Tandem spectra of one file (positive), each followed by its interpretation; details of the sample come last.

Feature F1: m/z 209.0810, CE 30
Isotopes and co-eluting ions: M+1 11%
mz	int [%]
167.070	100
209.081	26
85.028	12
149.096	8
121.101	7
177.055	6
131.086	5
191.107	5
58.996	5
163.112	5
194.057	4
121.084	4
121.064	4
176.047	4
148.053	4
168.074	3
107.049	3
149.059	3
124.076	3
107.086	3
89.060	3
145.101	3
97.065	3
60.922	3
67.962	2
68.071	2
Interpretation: Composition C11H13O4+; not identified further. It comes off at 427 s.

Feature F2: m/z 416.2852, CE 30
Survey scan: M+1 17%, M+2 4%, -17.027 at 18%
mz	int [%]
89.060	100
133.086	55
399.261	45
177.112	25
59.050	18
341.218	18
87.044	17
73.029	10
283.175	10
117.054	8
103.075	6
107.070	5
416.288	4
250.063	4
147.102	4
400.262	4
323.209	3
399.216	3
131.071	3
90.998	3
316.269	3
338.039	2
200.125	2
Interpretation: Likely formula C18H38O9 ([M+NH4]+, ion C18H42NO9+). It comes off at 422 s.
Candidates for C18H38O9 [M+NH4]+, with the chance of each: CC(O)COC(C)COCCOCCOCCOCCOCCOCCO (in silico): 13%; COCCOCCOCCOCCOCCOCCOCCOCCCO: 5%; COCCOCCOCCOCCOCCOCCOCCOCCOC: 5%; CC(CO)OCC(C)OCCOCCOCCOCCOCCOCCO (in silico): 3%; other: 74%

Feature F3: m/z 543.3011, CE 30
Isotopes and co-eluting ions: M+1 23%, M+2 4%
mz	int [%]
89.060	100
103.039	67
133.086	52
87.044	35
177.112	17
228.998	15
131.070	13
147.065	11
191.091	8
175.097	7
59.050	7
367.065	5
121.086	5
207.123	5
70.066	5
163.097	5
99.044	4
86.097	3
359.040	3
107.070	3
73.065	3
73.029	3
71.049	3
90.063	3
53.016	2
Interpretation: Composition C24H47O13+; not identified further. It comes off at 421 s.
Candidates for C24H46O13 [M+H]+, with the chance of each: CC(C)(C)OC(=O)COCCOCCOCCOCCOCCOCCOCCOCCOCC(=O)O: 14%; other: 86%

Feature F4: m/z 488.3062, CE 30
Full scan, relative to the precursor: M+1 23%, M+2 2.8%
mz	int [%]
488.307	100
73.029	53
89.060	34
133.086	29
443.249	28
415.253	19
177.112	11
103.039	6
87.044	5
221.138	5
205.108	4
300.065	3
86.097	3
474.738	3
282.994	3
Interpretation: Composition C21H46NO11+; not identified further. It comes off at 430 s.

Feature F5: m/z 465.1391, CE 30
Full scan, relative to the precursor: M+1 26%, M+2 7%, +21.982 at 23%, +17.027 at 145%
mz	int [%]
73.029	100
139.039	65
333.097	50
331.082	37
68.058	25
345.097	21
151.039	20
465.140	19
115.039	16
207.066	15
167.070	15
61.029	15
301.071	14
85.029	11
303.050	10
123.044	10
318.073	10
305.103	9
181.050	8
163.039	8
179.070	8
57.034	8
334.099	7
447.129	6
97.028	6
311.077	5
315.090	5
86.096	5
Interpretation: Composition C22H25O11+; not identified further. It comes off at 419 s.

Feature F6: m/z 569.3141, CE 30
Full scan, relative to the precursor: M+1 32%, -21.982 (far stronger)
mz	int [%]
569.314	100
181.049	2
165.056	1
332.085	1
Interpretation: [M+Na]+ of C24H50O13: dodecaethylene glycol, OCCOCCOCCOCCOCCOCCOCCOCCOCCOCCOCCOCCO. Another ion of the same compound would help confirm this. It comes off at 420 s.

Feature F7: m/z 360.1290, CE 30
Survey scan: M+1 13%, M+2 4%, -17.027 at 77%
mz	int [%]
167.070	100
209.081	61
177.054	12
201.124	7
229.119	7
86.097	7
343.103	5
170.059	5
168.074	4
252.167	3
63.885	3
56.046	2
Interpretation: Main product ions: 343.103 C15H19O9+, 209.081 C11H13O4+, 177.054 C10H9O3+, 170.059 C11H8NO+, 167.070 C9H11O3+. Likely formula C15H18O9 ([M+NH4]+, ion C15H22NO9+). It comes off at 422 s.
Candidates for C15H18O9 [M+NH4]+, with the chance of each: COc1cc(CCC(=O)OC(CC(=O)O)C(=O)O)cc(OC)c1O (in silico): 21%; other: 79%

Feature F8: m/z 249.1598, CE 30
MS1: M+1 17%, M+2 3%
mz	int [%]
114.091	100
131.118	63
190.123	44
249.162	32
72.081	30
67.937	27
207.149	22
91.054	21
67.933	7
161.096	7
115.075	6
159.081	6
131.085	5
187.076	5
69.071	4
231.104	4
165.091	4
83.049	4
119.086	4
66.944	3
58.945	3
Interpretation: Fragments: 131.118 C6H15N2O+, 114.091 C6H12NO+. Composition C14H21N2O2+; not identified further. It comes off at 430 s.

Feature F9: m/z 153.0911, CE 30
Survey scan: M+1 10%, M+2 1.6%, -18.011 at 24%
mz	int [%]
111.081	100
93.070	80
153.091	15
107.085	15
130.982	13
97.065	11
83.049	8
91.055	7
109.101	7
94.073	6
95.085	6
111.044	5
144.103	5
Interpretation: Composition C9H13O2+; not identified further. It comes off at 423 s.

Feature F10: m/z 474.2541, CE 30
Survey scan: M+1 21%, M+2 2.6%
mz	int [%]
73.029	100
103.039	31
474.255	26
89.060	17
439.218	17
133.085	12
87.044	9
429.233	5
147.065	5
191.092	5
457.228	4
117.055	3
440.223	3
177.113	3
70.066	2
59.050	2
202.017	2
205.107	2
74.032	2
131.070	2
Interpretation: Likely formula C19H36O12 ([M+NH4]+, ion C19H40NO12+). It comes off at 428 s.
Candidates for C19H36O12 [M+NH4]+, with the chance of each: O=COCCOCCOCCOCCOCCOCCOCCOCCOCC(=O)O (in silico): 16%; other: 84%

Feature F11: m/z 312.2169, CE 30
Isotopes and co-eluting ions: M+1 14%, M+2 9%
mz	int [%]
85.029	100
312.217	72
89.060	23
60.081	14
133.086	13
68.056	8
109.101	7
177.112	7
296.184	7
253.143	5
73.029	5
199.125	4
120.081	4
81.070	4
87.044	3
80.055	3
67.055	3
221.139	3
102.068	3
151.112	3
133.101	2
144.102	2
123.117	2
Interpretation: Fragments are those of a acylcarnitine. Mass fits CAR 10:2, C17H29NO4, as [M+H]+. It comes off at 431 s.

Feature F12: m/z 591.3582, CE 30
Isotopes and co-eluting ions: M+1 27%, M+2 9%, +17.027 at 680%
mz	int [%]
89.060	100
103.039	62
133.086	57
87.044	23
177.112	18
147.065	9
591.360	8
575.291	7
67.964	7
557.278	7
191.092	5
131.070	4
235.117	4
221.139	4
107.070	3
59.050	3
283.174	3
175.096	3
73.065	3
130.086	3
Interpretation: Formula C26H54O14, ion [M+H]+. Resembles HO-PEG13-OH (OCCOCCOCCOCCOCCOCCOCCOCCOCCOCCOCCOCCOCCO) but not peak for peak; possibly an isomer. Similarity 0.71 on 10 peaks. It comes off at 428 s.

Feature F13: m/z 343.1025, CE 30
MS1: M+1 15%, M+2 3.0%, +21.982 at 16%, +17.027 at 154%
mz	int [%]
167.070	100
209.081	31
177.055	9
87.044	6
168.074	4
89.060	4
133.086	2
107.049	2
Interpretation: Assigned ions: 209.081 C11H13O4+, 177.055 C10H9O3+, 167.070 C9H11O3+. Likely formula C15H18O9 ([M+H]+, ion C15H19O9+). It comes off at 426 s.
Candidates for C15H18O9 [M+H]+, with the chance of each: COc1cc(CCC(=O)OC(CC(=O)O)C(=O)O)cc(OC)c1O (in silico): 20%; other: 80%

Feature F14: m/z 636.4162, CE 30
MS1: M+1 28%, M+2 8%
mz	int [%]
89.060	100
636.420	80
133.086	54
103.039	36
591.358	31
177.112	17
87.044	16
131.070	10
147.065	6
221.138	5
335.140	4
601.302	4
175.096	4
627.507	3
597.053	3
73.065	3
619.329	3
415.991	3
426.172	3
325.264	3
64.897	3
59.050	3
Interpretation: Likely formula C28H58O14 ([M+NH4]+, ion C28H62NO14+). It comes off at 430 s.
Candidates for C28H58O14 [M+NH4]+, with the chance of each: CCOCCOCCOCCOCCOCCOCCOCCOCCOCCOCCOCCOCCOCCO: 19%; OCCOCCOCCOCCOCCOCCOCCCCOCCOCCOCCOCCOCCOCCO (in silico): 13%; other: 68%

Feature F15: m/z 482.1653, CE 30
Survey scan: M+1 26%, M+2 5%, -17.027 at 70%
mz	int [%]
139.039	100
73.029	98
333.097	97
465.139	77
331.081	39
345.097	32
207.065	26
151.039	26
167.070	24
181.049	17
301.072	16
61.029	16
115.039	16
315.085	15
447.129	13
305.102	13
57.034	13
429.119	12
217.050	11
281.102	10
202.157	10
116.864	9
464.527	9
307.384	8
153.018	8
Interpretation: Likely formula C22H24O11 ([M+NH4]+, ion C22H28NO11+). It comes off at 418 s.
Candidates for C22H24O11 [M+NH4]+, with the chance of each: COc1cc(C2Oc3cc(O)cc(O)c3C=C2OC2OCC(O)C(O)C2O)cc(OC)c1O: 30%; COc1cc(C2Oc3cc(O)cc(O)c3C=C2OC2OC(CO)C(O)C2O)cc(OC)c1O: 6%; other: 64%

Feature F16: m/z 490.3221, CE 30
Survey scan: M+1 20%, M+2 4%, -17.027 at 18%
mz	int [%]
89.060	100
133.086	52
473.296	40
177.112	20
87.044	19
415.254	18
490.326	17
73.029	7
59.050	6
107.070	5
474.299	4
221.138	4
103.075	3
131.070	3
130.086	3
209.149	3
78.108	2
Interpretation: Likely formula C21H44O11 ([M+NH4]+, ion C21H48NO11+). Likely class: Organooxygen compounds. It comes off at 417 s.
Candidates for C21H44O11 [M+NH4]+, with the chance of each: COCCOCCOCCOCCOCCOCCOCCOCCOCCOCCO: 30%; OCCOCCOCCOCCOCCCOCCOCCOCCOCCOCCO (in silico): 3%; CC(O)COCCOCCOCCOCCOCCOCCOCCOCCOCCO: 3%; other: 64%

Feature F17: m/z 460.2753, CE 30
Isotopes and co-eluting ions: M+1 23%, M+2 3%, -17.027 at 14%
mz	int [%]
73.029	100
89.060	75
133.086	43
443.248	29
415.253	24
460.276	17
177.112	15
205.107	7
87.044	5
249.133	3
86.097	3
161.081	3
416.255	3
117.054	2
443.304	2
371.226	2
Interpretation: Assigned ions: 443.248 C19H39O11+, 415.253 C18H39O10+, 89.060 C4H9O2+, 73.029 C3H5O2+. Likely formula C19H38O11 ([M+NH4]+, ion C19H42NO11+). It comes off at 424 s.
Candidates for C19H38O11 [M+NH4]+, with the chance of each: O=COCCOCCOCCOCCOCCOCCOCCOCCOCCO (in silico): 21%; other: 79%

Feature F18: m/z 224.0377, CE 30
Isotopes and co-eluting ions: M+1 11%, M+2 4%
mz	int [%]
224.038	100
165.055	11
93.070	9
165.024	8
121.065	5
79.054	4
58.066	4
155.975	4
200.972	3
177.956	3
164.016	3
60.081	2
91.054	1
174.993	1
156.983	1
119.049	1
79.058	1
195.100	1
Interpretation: Assigned ions: 165.055 C9H9O3+, 164.016 C8H6NOS+, 121.065 C8H9O+, 93.070 C7H9+, 91.054 C7H7+, 79.054 C6H7+. Formula only (level 4): C10H9NO3S, [M+H]+. It comes off at 424 s.

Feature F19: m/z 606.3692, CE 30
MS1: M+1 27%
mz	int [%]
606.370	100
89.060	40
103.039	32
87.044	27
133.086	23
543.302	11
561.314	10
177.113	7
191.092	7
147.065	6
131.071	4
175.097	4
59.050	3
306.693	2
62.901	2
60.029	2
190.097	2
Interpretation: Peaks explained: 103.039 C4H7O3+, 89.060 C4H9O2+, 87.044 C4H7O2+. Likely formula C26H52O14 ([M+NH4]+, ion C26H56NO14+). It comes off at 421 s.
Candidates for C26H52O14 [M+NH4]+, with the chance of each: CCOC(=O)COCCOCCOCCOCCOCCOCCOCCOCCOCCOCCOCCO (in silico): 11%; COC(=O)CCOCCOCCOCCOCCOCCOCCOCCOCCOCCOCCOCCO: 6%; other: 83%

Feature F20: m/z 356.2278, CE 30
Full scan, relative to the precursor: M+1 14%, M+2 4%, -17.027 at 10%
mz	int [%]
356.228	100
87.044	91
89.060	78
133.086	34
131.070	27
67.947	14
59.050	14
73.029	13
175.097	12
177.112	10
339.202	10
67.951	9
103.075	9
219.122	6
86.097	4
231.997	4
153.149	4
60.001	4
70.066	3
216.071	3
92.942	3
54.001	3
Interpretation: Peaks explained: 175.097 C8H15O4+, 131.070 C6H11O3+, 89.060 C4H9O2+, 87.044 C4H7O2+, 73.029 C3H5O2+, 59.050 C3H7O+. Likely formula C15H30O8 ([M+NH4]+, ion C15H34NO8+). It comes off at 418 s.
Candidates for C15H30O8 [M+NH4]+, with the chance of each: COCCOCCOCCOCCOCCOCCC(=O)OC: 40%; COCCOCCOCCOCCOCCOCCOCC=O: 4%; other: 56%

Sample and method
Mass spectrometer: Thermo Scientific Q Exactive Plus
